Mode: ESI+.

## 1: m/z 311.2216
67.0544|32.64(C5H7+) 71.0856|22.53(C5H11+) 79.0543|20.20(C6H7+) 81.0699|74.90(C6H9+) 83.0856|18.80(C6H11+) 93.0699|43.82(C7H9+) 95.0492|10.34(C6H7O+) 95.0855|23.45(C7H11+) 99.0805|27.05(C6H11O+) 107.0856|28.54(C8H11+)
109.0648|22.02(C7H9O+) 111.0805|20.65(C7H11O+) 119.0856|20.34(C9H11+) 121.1012|99.27(C9H13+) 133.1013|14.99(C10H13+) 135.0806|48.12(C9H11O+) 135.1169|56.01(C10H15+) 137.0598|42.07(C8H9O2+) 145.1012|43.29(C11H13+) 153.0910|100.00(C9H13O2+)
159.1167|15.19(C12H15+) 163.1117|89.06(C11H15O+) 171.1016|48.34(C9H15O3+) 177.1275|14.76(C12H17O+) 181.1224|80.37(C11H17O2+) 257.1900|10.20(C18H25O+ (3 H2O lost)) 275.2007|32.40(C18H27O2+ (2 H2O lost)) 293.2117|31.20(C18H29O3+ (H2O lost))
Interpretation: The ion is C18H31O4+. Confidence 1.00. It comes off at 5.6 min.

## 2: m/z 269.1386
81.0699|3.40(C6H9+) 95.0855|3.22(C7H11+) 109.0649|3.47(C7H9O+) 111.0805|9.80(C7H11O+) 113.0597|15.44(C6H9O2+) 121.1012|3.37(C9H13+) 123.0805|3.54(C8H11O+) 137.0962|3.10(C9H13O+) 139.0391|5.77(C7H7O3+) 139.0754|11.53(C8H11O2+)
141.0547|11.30(C7H9O3+) 147.0804|10.53(C10H11O+) 149.0962|3.37(C10H13O+) 165.0911|13.42(C10H13O2+) 167.0703|5.33(C9H11O3+) 177.0909|3.50(C11H13O2+ (C3H8O3 lost)) 179.1067|7.73(C11H15O2+ (C3H6O3 lost)) 181.0859|16.26(C10H13O3+ (C4H8O2 lost)) 192.0782|11.60(C11H12O3+•) 207.1016|22.90(C12H15O3+ (C2H6O2 lost))
209.1172|40.36(C12H17O3+ (C2H4O2 lost)) 219.1017|3.33(C13H15O3+ (CH6O2 lost)) 224.1044|18.91(C12H16O4+•) 225.1121|37.06(C12H17O4+ (C2H4O lost)) 233.1173|5.64(C14H17O3+ (2 H2O lost)) 251.1278|24.58(C14H19O4+ (H2O lost)) 251.2003|3.45 269.1384|100.00(C14H21O5+ (precursor))
Interpretation: The ion is C14H21O5+. Confidence 1.00. It comes off at 5.4 min.

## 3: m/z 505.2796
69.0700|44.87(C5H9+) 81.0699|32.32(C6H9+) 83.0856|44.95(C6H11+) 95.0856|56.74(C7H11+) 107.0856|88.43(C8H11+) 109.1012|51.22(C8H13+) 119.0856|35.72(C9H11+) 121.1012|37.52(C9H13+) 123.1169|100.00(C9H15+) 131.0856|37.87(C10H11+)
133.1013|42.75(C10H13+) 135.0805|26.90(C9H11O+) 137.0962|24.87(C9H13O+) 147.1169|28.17(C11H15+) 149.0963|27.91(C10H13O+) 159.0805|46.78(C11H11O+) 159.1168|30.05(C12H15+) 161.0598|30.59(C10H9O2+) 161.0961|28.61(C11H13O+) 175.1481|33.08(C13H19+)
177.1639|27.44(C13H21+) 203.1795|34.89(C15H23+) 219.1745|77.64(C15H23O+) 229.1587|52.98(C16H21O+) 231.1745|29.25(C16H23O+) 469.2584|59.23(C28H37O6+ (2 H2O lost)) 487.2691|69.29(C28H39O7+ (H2O lost)) 505.2788|90.48(C28H41O8+ (precursor))
Interpretation: Best ion formula, uncertain: C28H41O8+. Confidence 0.85. It comes off at 5.4 min.

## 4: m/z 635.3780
69.0336|9.51(C4H5O+) 81.0335|9.11(C5H5O+) 85.0284|12.79(C4H5O2+) 85.0648|8.92(C5H9O+) 97.0284|7.60(C5H5O2+) 107.0855|7.86(C8H11+) 109.0285|22.20(C6H5O2+) 109.1012|8.46(C8H13+) 113.0597|8.15(C6H9O2+) 121.1012|9.86(C9H13+)
127.0390|27.39(C6H7O3+) 131.0856|5.64(C10H11+) 133.1012|7.73(C10H13+) 145.0496|6.64(C6H9O4+) 145.1012|6.94(C11H13+) 147.1169|13.27(C11H15+) 157.1012|27.37(C12H13+) 159.1168|10.91(C12H15+) 171.1167|6.80(C13H15+) 187.0602|30.08(C8H11O5+)
205.0706|13.05(C8H13O6+) 253.1951|100.00(C19H25+) 254.1986|10.89 271.2057|20.96(C19H27O+) 475.2688|18.80(C27H39O7+) 559.3256|6.37(C32H47O8+ (C3H8O2 lost)) 617.3674|21.97(C35H53O9+ (H2O lost)) 635.3795|6.14(C35H55O10+ (precursor))
Interpretation: Ion C35H55O10+, likely [M+H]+ of C35H54O10; structure open. Likely class: Steroids and steroid derivatives. Confidence 0.98. It comes off at 5.6 min.

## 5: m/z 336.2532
60.0447|65.58(C2H6NO+) 67.0544|12.34(C5H7+) 69.0700|10.36(C5H9+) 71.0856|7.59(C5H11+) 79.0543|21.33(C6H7+) 81.0699|17.04(C6H9+) 91.0542|6.03(C7H7+) 93.0699|34.59(C7H9+) 95.0855|10.09(C7H11+) 100.1121|5.34(C6H14N+)
105.0699|9.35(C8H9+) 107.0855|14.18(C8H11+) 109.1012|4.73(C8H13+) 119.0856|7.46(C9H11+) 121.1012|10.43(C9H13+) 133.1013|9.17(C10H13+) 147.1169|6.14(C11H15+) 149.1325|39.01(C11H17+) 166.1590|27.34(C11H20N+) 175.1482|12.26(C13H19+)
208.1697|14.75(C13H22NO+) 226.0944|7.78 259.2054|4.72(C18H27O+ (C2H7NO2 lost)) 277.2157|8.58(C18H29O2+ (C2H5NO lost)) 294.2431|7.11(C18H32NO2+ (C2H2O lost)) 316.6700|36.60 318.2426|8.32(C20H32NO2+ (H2O lost)) 336.2535|100.00(C20H34NO3+ (precursor))
Interpretation: The ion is C20H34NO3+. Confidence 1.00. It comes off at 5.6 min.

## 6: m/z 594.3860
58.0654|16.27(C3H8N+) 70.0652|8.13(C4H8N+) 86.0600|11.16(C4H8NO+) 86.0964|8.91(C5H12N+) 100.1121|37.62(C6H14N+) 114.0549|51.95(C5H8NO2+) 143.0815|8.96(C6H11N2O2+) 157.0971|28.91(C7H13N2O2+) 166.1226|7.34(C10H16NO+) 175.1077|10.22(C7H15N2O3+)
186.1125|7.83(C9H16NO3+) 194.1175|100.00(C11H16NO2+) 199.1441|14.07(C10H19N2O2+) 211.1441|10.10(C11H19N2O2+) 212.1280|23.77(C11H18NO3+) 255.1702|10.19(C13H23N2O3+) 271.1653|11.93(C13H23N2O4+) 283.1651|10.72(C14H23N2O4+) 340.2228|9.57(C17H30N3O4+) 368.2547|21.34(C19H34N3O4+)
396.2489|9.20(C20H34N3O5+) 439.2910|36.04(C22H39N4O5+) 453.3069|47.90(C23H41N4O5+) 467.2861|21.30(C23H39N4O6+) 481.3015|45.46(C24H41N4O6+) 482.3051|7.58 566.3907|20.84(C29H52N5O6+ (CO lost)) 594.3858|64.36(C30H52N5O7+ (precursor))
Interpretation: Ion C30H52N5O7+, likely [M+H]+ of C30H51N5O7; structure open. Likely class: Peptidomimetics. Confidence 1.00. It comes off at 5.6 min.
Ranked candidates for C30H51N5O7 [M+H]+: 0.10 Destruxin B, CCC(C)C1N=C(O)C2CCCN2C(=O)C(CC(C)C)OC(=O)CCN=C(O)C(C)N(C)C(=O)C(C(C)C)N(C)C1=O | 0.05 Bursaphelocide-B, CCC(C)C1N=C(O)C2CCCN2C(=O)C(C(C)CC)OC(=O)CCN=C(O)C(C)N(C)C(=O)C(C(C)C)N(C)C1=O | 0.85 other

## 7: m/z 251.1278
81.0699|6.04(C6H9+) 83.0128|20.72(C4H3O2+) 83.0491|29.32(C5H7O+) 95.0856|5.82(C7H11+) 111.0804|14.84(C7H11O+) 121.1012|6.26(C9H13+) 135.0441|10.41(C8H7O2+) 139.0390|58.50(C7H7O3+) 139.0753|13.48(C8H11O2+) 141.0547|24.48(C7H9O3+)
145.1012|11.17(C11H13+) 147.1169|5.60(C11H15+) 163.0753|7.17(C10H11O2+ (C4H8O2 lost)) 163.1118|6.51(C11H15O+ (C3H4O3 lost)) 167.0703|16.16(C9H11O3+ (C5H8O lost)) 168.0781|10.35(C9H12O3+•) 173.0962|9.42(C12H13O+ (C2H6O3 lost)) 177.0911|10.27(C11H13O2+ (C3H6O2 lost)) 183.0654|14.22(C9H11O4+ (C5H8 lost)) 191.0702|6.15(C11H11O3+ (C3H8O lost))
191.1067|13.01(C12H15O2+ (C2H4O2 lost)) 205.1224|10.69(C13H17O2+ (CH2O2 lost)) 209.1167|10.82(C12H17O3+ (C2H2O lost)) 219.1016|15.76(C13H15O3+ (CH4O lost)) 223.1325|9.10(C13H19O3+ (CO lost)) 233.0961|5.59 233.1176|12.82(C14H17O3+ (H2O lost)) 251.1282|100.00(C14H19O4+ (precursor))
Interpretation: The ion is C14H19O4+. Likely class: Pyrans. Confidence 1.00. It comes off at 5.5 min.

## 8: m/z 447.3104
67.0543|4.63(C5H7+) 81.0699|3.28 85.0648|16.33(C5H9O+) 95.0493|3.53 95.0855|5.26(C7H11+) 107.0855|3.23 113.0597|15.30(C6H9O2+) 143.1067|5.17(C8H15O2+) 145.1012|4.60(C11H13+) 147.1170|3.55
159.1169|8.40(C12H15+) 199.1481|6.37(C15H19+) 211.1481|3.99 251.1795|14.56 268.1785|3.36 269.1900|100.00(C19H25O+) 270.1935|13.05 287.2005|97.17(C19H27O2+) 288.2039|12.41 371.2577|14.82(C24H35O3+ (C3H8O2 lost))
392.0657|6.08 393.2777|5.59(C27H37O2+ (3 H2O lost)) 410.2764|4.44 411.2884|13.42(C27H39O3+ (2 H2O lost)) 428.2864|4.40 429.2994|42.43(C27H41O4+ (H2O lost)) 430.3026|7.27 447.3109|35.03(C27H43O5+ (precursor))
Interpretation: The ion is C27H43O5+. Likely class: Steroids and steroid derivatives. Confidence 1.00. It comes off at 5.6 min.

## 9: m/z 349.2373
69.0700|8.33(C5H9+) 81.0699|33.50(C6H9+) 85.0648|13.18(C5H9O+) 93.0699|6.48(C7H9+) 95.0492|17.64(C6H7O+) 95.0855|23.44(C7H11+) 99.0805|12.74(C6H11O+) 107.0855|11.07(C8H11+) 109.1012|24.07(C8H13+) 119.0856|7.33(C9H11+)
121.1012|11.42(C9H13+) 123.0440|28.61(C7H7O2+) 135.1169|10.35(C10H15+) 141.0547|20.86(C7H9O3+) 185.0962|12.90(C13H13O+) 191.1794|6.90(C14H23+) 203.1067|15.45(C13H15O2+) 209.1900|21.19(C14H25O+) 211.1119|8.00 213.1275|9.79
221.1170|40.23(C13H17O3+) 225.1277|7.94 251.1637|11.24(C15H23O3+ (C6H10O lost)) 285.2212|6.34(C20H29O+ (CH2O2 + H2O lost)) 295.2056|11.05(C21H27O+ (3 H2O lost)) 313.2162|25.83(C21H29O2+ (2 H2O lost)) 331.2262|33.74(C21H31O3+ (H2O lost)) 349.2392|100.00(C21H33O4+ (precursor))
Interpretation: The ion is C21H33O4+. Likely class: Prenol lipids. Confidence 1.00. It comes off at 5.5 min.

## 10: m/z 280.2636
57.0702|0.69 67.0544|2.02 69.0336|0.76 69.0700|0.94 70.0653|53.42(C4H8N+) 71.0685|1.35 71.0856|1.15 81.0699|2.84(C6H9+) 83.0856|0.87 93.0699|0.66
95.0856|2.46(C7H11+) 97.1013|0.79 99.0804|0.99 107.0855|1.57 109.1012|1.41 119.0858|0.68 121.1013|0.59 123.1168|0.84 135.0805|2.20(C9H11O+) 135.1167|0.63
147.1169|1.16 183.0654|1.19 262.2529|1.50 263.2010|0.62 280.2634|100.00(C18H34NO+ (precursor))
Interpretation: The ion is C18H34NO+. Confidence 0.99. It comes off at 5.7 min.

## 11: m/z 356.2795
67.0543|5.49(C5H7+) 69.0700|3.41 79.0541|2.52 81.0699|13.70(C6H9+) 93.0699|4.39(C7H9+) 95.0855|5.82(C7H11+) 97.0648|2.10 99.0804|2.79 107.0856|4.64(C8H11+) 109.1013|3.35
119.0856|5.86(C9H11+) 121.1012|31.59(C9H13+) 133.1015|2.80 135.1169|15.89(C10H15+) 145.1012|17.47(C11H13+) 159.1171|2.48 163.1117|46.53(C11H15O+) 164.1154|2.60 181.1223|100.00(C11H17O2+) 182.1258|7.84
214.1073|2.09 233.1174|6.68 275.2008|3.67 293.2115|3.79 311.2224|8.91(C18H31O4+ (C2H7N lost)) 339.1929|2.38 341.1117|2.52 356.2744|2.78
Interpretation: Ion C20H38NO4+, likely [M+NH4]+ of C20H34O4; structure open. Confidence 0.91. It comes off at 5.5 min.

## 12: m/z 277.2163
67.0544|12.70(C5H7+) 69.0700|7.95(C5H9+) 79.0543|9.94(C6H7+) 81.0699|18.87(C6H9+) 93.0699|23.34(C7H9+) 95.0855|13.53(C7H11+) 105.0699|11.25(C8H9+) 107.0855|15.19(C8H11+) 109.1012|8.59(C8H13+) 119.0856|12.12(C9H11+)
121.1012|17.30(C9H13+) 133.1012|13.79(C10H13+) 135.1169|11.43(C10H15+) 145.1012|13.32(C11H13+) 147.1169|14.58(C11H15+) 149.1325|11.60(C11H17+) 159.1168|10.45(C12H15+) 161.1325|9.54(C12H17+) 163.1481|10.04(C12H19+) 175.1481|7.85(C13H19+)
193.1224|8.18(C12H17O2+ (C6H12 lost)) 207.1380|12.10(C13H19O2+ (C5H10 lost)) 217.1951|14.33(C16H25+ (C2H4O2 lost)) 221.1537|8.09(C14H21O2+ (C4H8 lost)) 231.1744|13.24(C16H23O+ (C2H6O lost)) 241.1951|8.20(C18H25+ (2 H2O lost)) 259.2055|11.90(C18H27O+ (H2O lost)) 277.2160|100.00(C18H29O2+ (precursor))
Interpretation: The ion is C18H29O2+. Confidence 1.00. It comes off at 5.6 min.

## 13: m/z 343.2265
67.0544|15.32(C5H7+) 81.0699|8.58(C6H9+) 95.0492|18.53(C6H7O+) 95.0855|4.50(C7H11+) 105.0699|4.98(C8H9+) 107.0855|9.95(C8H11+) 109.1012|100.00(C8H13+) 110.1045|4.89 119.0855|8.47(C9H11+) 121.1012|8.67(C9H13+)
123.0441|17.16(C7H7O2+) 125.0597|4.88(C7H9O2+) 133.1012|8.76(C10H13+) 135.1168|5.56(C10H15+) 145.1012|12.19(C11H13+) 147.1169|10.02(C11H15+) 155.0703|13.67(C8H11O3+) 163.1117|11.66(C11H15O+) 187.1482|10.54(C14H19+) 189.1638|10.52(C14H21+)
235.1325|6.16(C14H19O3+) 261.1486|8.53(C16H21O3+ (C6H10 lost)) 283.2055|5.41(C20H27O+ (C2H4O2 lost)) 287.1641|6.05(C18H23O3+ (C4H8 lost)) 293.1895|7.43(C21H25O+ (CH6O2 lost)) 311.2003|8.14(C21H27O2+ (CH4O lost)) 325.2156|7.83(C22H29O2+ (H2O lost)) 343.2267|27.83(C22H31O3+ (precursor))
Interpretation: The ion is C22H31O3+. Likely class: Prenol lipids. Confidence 1.00. It comes off at 5.6 min.

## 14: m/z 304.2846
56.0498|3.99(C3H6N+) 57.0702|2.80(C4H9+) 58.0654|3.74(C3H8N+) 60.0447|1.30 69.0336|1.49 69.0700|0.85 71.0856|1.80 74.0601|6.31(C3H8NO+) 81.0700|0.78 85.1012|1.08
86.0600|1.23 88.0757|4.33(C4H10NO+) 95.0856|0.68 107.0492|1.32 109.0649|0.66 113.0597|46.24(C6H9O2+) 114.0631|2.13 118.0862|3.07(C5H12NO2+) 122.0812|7.20(C4H12NO3+) 167.0707|0.97
256.2635|26.56(C16H34NO+ (CH4O2 lost)) 257.2668|2.74 263.1645|0.69 274.9976|0.83 286.2742|1.89(C17H36NO2+ (H2O lost)) 287.1642|2.06 287.2002|0.89 304.2846|100.00(C17H38NO3+ (precursor))
Interpretation: The ion is C17H38NO3+. Likely class: Organonitrogen compounds. Confidence 0.99. It comes off at 5.7 min.

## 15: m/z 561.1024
203.0340|6.20(C11H7O4+) 217.0496|5.69(C12H9O4+) 245.0444|15.55(C13H9O5+) 271.0602|6.51(C15H11O5+) 273.0394|25.05(C14H9O6+) 285.0393|12.26(C15H9O6+) 289.0705|4.98(C15H13O6+) 325.0345|11.21(C17H9O7+) 451.0828|8.15(C27H15O7+) 453.0983|7.78(C27H17O7+)
457.0929|4.91(C26H17O8+) 466.0674|5.04 469.0923|12.55(C27H17O8+ (C2H4O4 lost)) 471.1079|8.01(C27H19O8+ (C2H2O4 lost)) 475.1021|5.53(C26H19O9+ (C3H2O3 lost)) 479.0767|7.95(C28H15O8+ (CH6O4 lost)) 481.0920|33.35(C28H17O8+ (CH4O4 lost)) 482.0668|6.06 487.1028|6.14(C27H19O9+ (C2H2O3 lost)) 497.0867|50.29(C28H17O9+ (CH2O2 + H2O lost))
498.0901|7.19 499.1026|22.41(C28H19O9+ (CH2O3 lost)) 507.0709|6.17(C29H15O9+ (3 H2O lost)) 515.0974|17.00(C28H19O10+ (CH2O2 lost)) 525.0817|23.00(C29H17O10+ (2 H2O lost)) 543.0923|58.35(C29H19O11+ (H2O lost)) 544.0958|8.78 561.1022|100.00(C29H21O12+ (precursor))
Interpretation: The ion is C29H21O12+. Confidence 0.99. It comes off at 5.6 min.

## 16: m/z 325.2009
62.0603|8.04 67.0544|4.24(C5H7+) 69.0700|5.46(C5H9+) 71.0856|5.13(C5H11+) 81.0335|25.44(C5H5O+) 81.0699|7.25(C6H9+) 83.0855|4.57(C6H11+) 93.0700|4.18(C7H9+) 95.0493|4.19(C6H7O+) 95.0855|23.24(C7H11+)
97.0649|3.77 99.0805|6.20(C6H11O+) 107.0492|4.60(C7H7O+) 109.0648|14.25(C7H9O+) 113.0961|14.07(C7H13O+) 137.0598|45.83(C8H9O2+) 145.1011|3.99 173.0963|5.60(C12H13O+) 175.0390|8.42(C10H7O3+) 191.1068|41.26(C12H15O2+)
209.1172|100.00(C12H17O3+) 210.1206|8.42 273.1855|4.76 289.1801|5.27(C18H25O3+ (2 H2O lost)) 291.1958|5.93 307.0963|6.02 307.1916|5.64(C18H27O4+ (H2O lost)) 309.2060|9.63
Interpretation: The ion is C18H29O5+. Confidence 0.93. It comes off at 5.5 min.

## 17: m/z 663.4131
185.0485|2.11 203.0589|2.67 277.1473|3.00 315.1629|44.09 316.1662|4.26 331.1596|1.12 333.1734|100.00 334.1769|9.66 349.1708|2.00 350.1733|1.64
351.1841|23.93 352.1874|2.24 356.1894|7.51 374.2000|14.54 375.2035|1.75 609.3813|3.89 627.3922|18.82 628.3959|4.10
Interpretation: No confident match or formula. It comes off at 5.4 min.

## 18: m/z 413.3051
81.0699|2.17 85.0648|3.17 93.0699|2.47 95.0856|2.41 107.0855|2.21 109.1012|2.99 113.0597|2.29 121.1012|4.07(C9H13+) 133.1012|2.82 143.0856|2.43
145.1011|3.67 147.1168|5.89(C11H15+) 157.1012|5.33(C12H13+) 159.1169|5.90(C12H15+) 161.1325|1.95 171.1168|5.44(C13H15+) 182.1176|2.00 183.1176|1.78 197.1325|2.79 213.1638|2.76
214.1073|3.54 253.1951|100.00(C19H25+) 254.1985|13.56 271.2057|6.61(C19H27O+) 337.2523|5.92(C24H33O+ (C3H8O2 lost)) 395.2943|22.91(C27H39O2+ (H2O lost)) 396.2978|4.63 413.3050|16.10(C27H41O3+ (precursor))
Interpretation: The ion is C27H41O3+. Likely class: Steroids and steroid derivatives. Confidence 0.99. It comes off at 5.6 min.

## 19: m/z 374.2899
56.0498|2.14 61.0287|2.35 67.0543|3.16 69.0700|4.23(C5H9+) 74.0237|19.65(C2H4NO2+) 81.0699|6.74(C6H9+) 83.0855|3.61 93.0700|2.38 95.0855|8.26(C7H11+) 97.1012|3.37
107.0855|2.33 109.1012|3.74 121.1012|6.18(C9H13+) 135.1168|4.49(C10H15+) 149.1325|2.26 225.0908|2.30 226.0944|3.29 233.2267|3.54 250.2529|45.75(C17H32N+) 251.2576|4.19
268.2635|39.11(C17H34NO+) 269.2669|4.12 296.2583|30.76(C18H34NO2+ (C2H6O3 lost)) 297.2616|3.69 314.2688|100.00(C18H36NO3+ (C2H4O2 lost)) 315.2720|10.95 357.2059|2.33 374.2898|7.95(C20H40NO5+ (precursor))
Interpretation: Ion C20H40NO5+, likely [M+H]+ of C20H39NO5; structure open. Likely class: Carboxylic acids and derivatives. Confidence 0.96. It comes off at 5.6 min.
Ranked candidates for C20H39NO5 [M+H]+: 0.12 CCCCCCCCCCCCCC(CC(O)C(N)C(=O)O)OC(C)=O (in silico) | 0.88 other

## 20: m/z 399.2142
79.0543|1.35 81.0700|2.26(C6H9+) 84.0445|1.38 93.0700|1.25 95.0856|1.77(C7H11+) 105.0701|2.06(C8H9+) 107.0855|2.23(C8H11+) 119.0856|1.45 121.1014|1.24 133.1014|1.21
145.1012|2.21(C11H13+) 149.0596|1.82(C9H9O2+) 159.1169|1.46 177.0523|32.59(C8H10NaO3+) 178.0561|1.49 187.0754|1.84(C12H11O2+) 188.0554|1.22 196.0970|1.83 199.0747|1.20 200.0923|1.35
201.1640|6.12(C15H21+) 245.1513|38.62(C14H22NaO2+) 246.1547|3.92 337.1829|1.33 339.9900|2.11 355.1904|1.79 382.2386|1.29 399.2144|100.00(C22H32NaO5+ (precursor))
Interpretation: Ion C22H32NaO5+, likely [M+Na]+ of C22H32O5; structure open. Confidence 0.93. It comes off at 5.7 min.

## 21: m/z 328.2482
60.0447|17.27(C2H6NO+) 67.0544|14.10(C5H7+) 69.0700|18.20(C5H9+) 81.0700|17.21(C6H9+) 83.0856|11.50(C6H11+) 93.0699|14.82(C7H9+) 95.0492|13.59(C6H7O+) 95.0856|21.25(C7H11+) 107.0856|14.93(C8H11+) 109.1013|52.25(C8H13+)
114.1278|100.00(C7H16N+) 119.0857|13.84(C9H11+) 121.1013|25.22(C9H13+) 123.0442|12.87(C7H7O2+) 135.1170|19.04(C10H15+) 139.1119|25.24(C9H15O+) 141.0546|11.66(C7H9O3+) 145.1012|14.42(C11H13+) 147.1169|16.66(C11H15+) 156.1384|29.52(C9H18NO+)
187.1482|11.94 189.1640|30.81 205.1952|29.47(C15H25+) 233.1902|11.99(C16H25O+ (C2H9NO3 lost)) 251.2006|12.63(C16H27O2+ (C2H7NO2 lost)) 268.2274|17.00(C16H30NO2+ (C2H4O2 lost)) 311.1995|17.29 328.2484|88.77(C18H34NO4+ (precursor))
Interpretation: The ion is C18H34NO4+. Confidence 0.98. It comes off at 5.4 min.

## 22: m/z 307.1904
71.0856|56.30(C5H11+) 81.0335|9.18(C5H5O+) 81.0699|9.52(C6H9+) 95.0491|8.21(C6H7O+) 99.0805|68.55(C6H11O+) 107.0491|3.82 109.0648|77.49(C7H9O+) 131.0856|3.49 133.0648|3.97 137.0598|100.00(C8H9O2+)
137.0957|5.28(C9H13O+) 138.0631|4.31 139.0390|4.52(C7H7O3+) 141.0910|4.43(C8H13O2+) 145.1012|3.67 147.0805|6.50(C10H11O+) 151.1117|24.01(C10H15O+) 173.0961|14.09(C12H13O+) 175.0754|10.33(C11H11O2+) 179.1067|41.67(C11H15O2+)
191.1067|28.15(C12H15O2+) 193.1224|14.31(C12H17O2+) 205.1224|3.59 243.1742|4.10(C17H23O+ (CH2O2 + H2O lost)) 271.1694|12.23(C18H23O2+ (2 H2O lost)) 289.1798|33.33(C18H25O3+ (H2O lost)) 290.1836|3.45 307.1903|25.24(C18H27O4+ (precursor))
Interpretation: The ion is C18H27O4+. Confidence 1.00. It comes off at 5.6 min.

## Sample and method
Species: Alternaria
Instrument: Q Exactive
Preparation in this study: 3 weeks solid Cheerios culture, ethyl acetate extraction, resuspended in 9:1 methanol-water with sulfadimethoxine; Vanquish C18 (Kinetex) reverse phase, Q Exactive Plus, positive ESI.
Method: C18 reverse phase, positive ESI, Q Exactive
Extract: ethyl acetate
Material: fungal culture extract
Time: 3 weeks
Project: Chemical and Genetic Fungal Diversity
Keywords: LCMS, ALTERNARIA
